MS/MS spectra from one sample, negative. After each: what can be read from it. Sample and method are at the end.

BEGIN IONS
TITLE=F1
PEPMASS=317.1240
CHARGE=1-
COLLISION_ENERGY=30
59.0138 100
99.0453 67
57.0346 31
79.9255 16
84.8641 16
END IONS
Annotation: The ion is C14H21O8-. Confidence 0.96. Retention time: 602 s.
Peaks:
  99.0453 C5H7O2-
  59.0138 C2H3O2-
  57.0346 C3H5O-

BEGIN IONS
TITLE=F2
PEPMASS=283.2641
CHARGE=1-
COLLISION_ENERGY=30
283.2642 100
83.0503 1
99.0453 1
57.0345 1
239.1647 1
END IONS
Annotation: The ion is C18H35O2-. Possibly formed in the source. Confidence 0.96. Retention time: 601 s.
Peaks:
  283.2642 C18H35O2- precursor
  99.0453 C5H7O2-
  83.0503 C5H7O-
  57.0345 C3H5O-

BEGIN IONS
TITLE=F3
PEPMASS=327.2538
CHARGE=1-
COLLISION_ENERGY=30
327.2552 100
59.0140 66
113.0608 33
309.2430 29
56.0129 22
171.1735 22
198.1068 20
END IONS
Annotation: The ion is C19H35O4-. Confidence 0.99. Retention time: 599 s.
Peaks:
  327.2552 C19H35O4- precursor
  309.2430 C19H33O3- loss of H2O
  113.0608 C6H9O2-
  59.0140 C2H3O2-

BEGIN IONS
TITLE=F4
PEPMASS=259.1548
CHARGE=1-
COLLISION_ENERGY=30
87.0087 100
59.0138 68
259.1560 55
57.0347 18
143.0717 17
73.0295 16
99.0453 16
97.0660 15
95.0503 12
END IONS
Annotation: The ion is C13H23O5-. Confidence 1.00. Retention time: 602 s.
Peaks:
  259.1560 C13H23O5- precursor
  143.0717 C7H11O3-
  99.0453 C5H7O2-
  97.0660 C6H9O-
  95.0503 C6H7O-
  87.0087 C3H3O3-
  73.0295 C3H5O2-
  59.0138 C2H3O2-
  57.0347 C3H5O-

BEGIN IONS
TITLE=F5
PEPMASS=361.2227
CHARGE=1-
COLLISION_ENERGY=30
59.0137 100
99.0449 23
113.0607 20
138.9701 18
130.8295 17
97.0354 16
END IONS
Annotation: The ion is C18H33O7-. Confidence 0.97. Retention time: 599 s.
Peaks:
  113.0607 C6H9O2-
  99.0449 C5H7O2-
  59.0137 C2H3O2-

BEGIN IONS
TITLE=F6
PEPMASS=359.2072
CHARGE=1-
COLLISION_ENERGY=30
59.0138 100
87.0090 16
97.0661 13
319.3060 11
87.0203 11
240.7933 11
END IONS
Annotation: The ion is C18H31O7-. Confidence 0.98. Retention time: 601 s.
Peaks:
  97.0661 C6H9O-
  87.0090 C3H3O3-
  59.0138 C2H3O2-

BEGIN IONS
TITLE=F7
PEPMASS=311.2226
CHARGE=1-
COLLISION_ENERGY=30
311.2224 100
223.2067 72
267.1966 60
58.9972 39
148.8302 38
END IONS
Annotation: The ion is C18H31O4-. Confidence 0.91. Retention time: 599 s.
Peaks:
  311.2224 C18H31O4- precursor
  267.1966 C16H27O3- loss of C2H4O
  223.2067 C15H27O- loss of C3H4O3

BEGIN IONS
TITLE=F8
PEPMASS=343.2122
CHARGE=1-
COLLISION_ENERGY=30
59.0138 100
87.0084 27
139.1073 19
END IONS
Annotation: The ion is C18H31O6-. Confidence 0.98. Retention time: 600 s.
Peaks:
  87.0084 C3H3O3-
  59.0138 C2H3O2-

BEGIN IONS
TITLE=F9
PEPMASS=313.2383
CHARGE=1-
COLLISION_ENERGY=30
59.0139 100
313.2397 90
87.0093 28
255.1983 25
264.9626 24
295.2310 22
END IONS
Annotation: The ion is C18H33O4-. Confidence 0.97. Retention time: 601 s.
Peaks:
  313.2397 C18H33O4- precursor
  87.0093 C3H3O3-
  59.0139 C2H3O2-

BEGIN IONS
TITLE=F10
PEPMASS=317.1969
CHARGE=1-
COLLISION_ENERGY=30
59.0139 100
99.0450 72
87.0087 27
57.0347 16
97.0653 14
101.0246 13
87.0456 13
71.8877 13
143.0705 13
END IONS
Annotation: The ion is C16H29O6-. Confidence 0.98. Retention time: 601 s.
Peaks:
  143.0705 C7H11O3-
  101.0246 C4H5O3-
  99.0450 C5H7O2-
  97.0653 C6H9O-
  87.0456 C4H7O2-
  87.0087 C3H3O3-
  59.0139 C2H3O2-
  57.0347 C3H5O-

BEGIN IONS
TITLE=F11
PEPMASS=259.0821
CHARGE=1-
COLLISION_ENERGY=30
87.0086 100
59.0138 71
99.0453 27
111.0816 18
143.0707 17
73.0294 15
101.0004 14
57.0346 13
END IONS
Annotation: The ion is C11H15O7-. Confidence 0.99. Retention time: 599 s.
Peaks:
  143.0707 C7H11O3-
  111.0816 C7H11O-
  99.0453 C5H7O2-
  87.0086 C3H3O3-
  73.0294 C3H5O2-
  59.0138 C2H3O2-
  57.0346 C3H5O-

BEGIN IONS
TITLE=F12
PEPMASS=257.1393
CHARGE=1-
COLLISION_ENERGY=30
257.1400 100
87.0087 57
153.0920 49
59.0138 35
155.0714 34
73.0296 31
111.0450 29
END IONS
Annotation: The ion is C13H21O5-. Confidence 0.96. Retention time: 600 s.
Peaks:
  257.1400 C13H21O5- precursor
  155.0714 C8H11O3-
  153.0920 C9H13O2-
  111.0450 C6H7O2-
  87.0087 C3H3O3-
  73.0296 C3H5O2-
  59.0138 C2H3O2-

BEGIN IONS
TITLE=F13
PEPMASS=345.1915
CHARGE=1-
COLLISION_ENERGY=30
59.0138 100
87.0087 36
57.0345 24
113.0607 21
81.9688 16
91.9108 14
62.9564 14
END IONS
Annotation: The ion is C17H29O7-. Confidence 0.98. Retention time: 602 s.
Peaks:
  113.0607 C6H9O2-
  87.0087 C3H3O3-
  59.0138 C2H3O2-
  57.0345 C3H5O-

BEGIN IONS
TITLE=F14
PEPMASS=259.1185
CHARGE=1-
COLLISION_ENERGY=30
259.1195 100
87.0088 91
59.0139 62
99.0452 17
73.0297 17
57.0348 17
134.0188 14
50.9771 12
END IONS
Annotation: The ion is C12H19O6-. Confidence 1.00. Retention time: 600 s.
Peaks:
  259.1195 C12H19O6- precursor
  99.0452 C5H7O2-
  87.0088 C3H3O3-
  73.0297 C3H5O2-
  59.0139 C2H3O2-
  57.0348 C3H5O-

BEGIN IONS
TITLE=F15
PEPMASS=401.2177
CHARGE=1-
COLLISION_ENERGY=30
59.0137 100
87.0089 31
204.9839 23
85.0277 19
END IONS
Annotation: The ion is C20H33O8-. Confidence 1.00. Retention time: 600 s.
Peaks:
  87.0089 C3H3O3-
  59.0137 C2H3O2-

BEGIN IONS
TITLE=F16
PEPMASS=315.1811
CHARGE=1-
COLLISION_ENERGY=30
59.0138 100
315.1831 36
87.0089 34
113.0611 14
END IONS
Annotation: The ion is C16H27O6-. Confidence 0.99. Retention time: 602 s.
Peaks:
  315.1831 C16H27O6- precursor
  113.0611 C6H9O2-
  87.0089 C3H3O3-
  59.0138 C2H3O2-

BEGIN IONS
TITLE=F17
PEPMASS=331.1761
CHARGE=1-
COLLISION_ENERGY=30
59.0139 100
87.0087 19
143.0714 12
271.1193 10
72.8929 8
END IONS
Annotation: The ion is C16H27O7-. Confidence 0.98. Retention time: 600 s.
Peaks:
  271.1193 C13H19O6- loss of C3H8O
  143.0714 C7H11O3-
  87.0087 C3H3O3-
  59.0139 C2H3O2-

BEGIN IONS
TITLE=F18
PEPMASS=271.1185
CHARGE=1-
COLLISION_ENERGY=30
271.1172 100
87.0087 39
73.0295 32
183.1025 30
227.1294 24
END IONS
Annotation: The ion is C13H19O6-. Confidence 0.97. Retention time: 602 s.
Peaks:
  271.1172 C13H19O6- precursor
  227.1294 C12H19O4- loss of CO2
  183.1025 C10H15O3- loss of C3H4O3
  87.0087 C3H3O3-
  73.0295 C3H5O2-

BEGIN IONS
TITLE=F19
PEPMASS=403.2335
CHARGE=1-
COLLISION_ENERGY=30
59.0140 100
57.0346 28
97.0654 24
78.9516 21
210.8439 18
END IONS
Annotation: The ion is C20H35O8-. Confidence 0.94. Retention time: 601 s.
Peaks:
  97.0654 C6H9O-
  59.0140 C2H3O2-
  57.0346 C3H5O-

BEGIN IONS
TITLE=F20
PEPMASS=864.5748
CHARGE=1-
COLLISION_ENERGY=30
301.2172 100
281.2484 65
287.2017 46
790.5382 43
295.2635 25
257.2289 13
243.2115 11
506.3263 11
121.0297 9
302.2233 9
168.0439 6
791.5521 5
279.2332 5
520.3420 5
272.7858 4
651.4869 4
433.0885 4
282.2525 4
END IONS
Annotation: [M+CH3COO]- of PC 38:6, C46H80NO8P (rule-based lipid annotation). Only the total of carbons and double bonds is known. Retention time: 601 s.
Peaks:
  790.5382 C45H77NO8P- loss of C3H6O2
  520.3420 C26H51NO7P-
  506.3263 C25H49NO7P-
  301.2172 C20H29O2-
  295.2635 C19H35O2-
  287.2017 C19H27O2-
  281.2484 C18H33O2-
  279.2332 C18H31O2-
  243.2115 C18H27-
  168.0439 C4H11NO4P-
  121.0297 C7H5O2-

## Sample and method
Species: Caenorhabditis elegans
Instrument: Thermo Orbitrap ID-X Tribrid
Genotype: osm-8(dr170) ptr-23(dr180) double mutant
Time: day 1 adult
Method: negative mode lipidomics, C18
Material: whole worms (day 1 adults)
Medium: NGM plates with OP50, 51 mM NaCl
Sample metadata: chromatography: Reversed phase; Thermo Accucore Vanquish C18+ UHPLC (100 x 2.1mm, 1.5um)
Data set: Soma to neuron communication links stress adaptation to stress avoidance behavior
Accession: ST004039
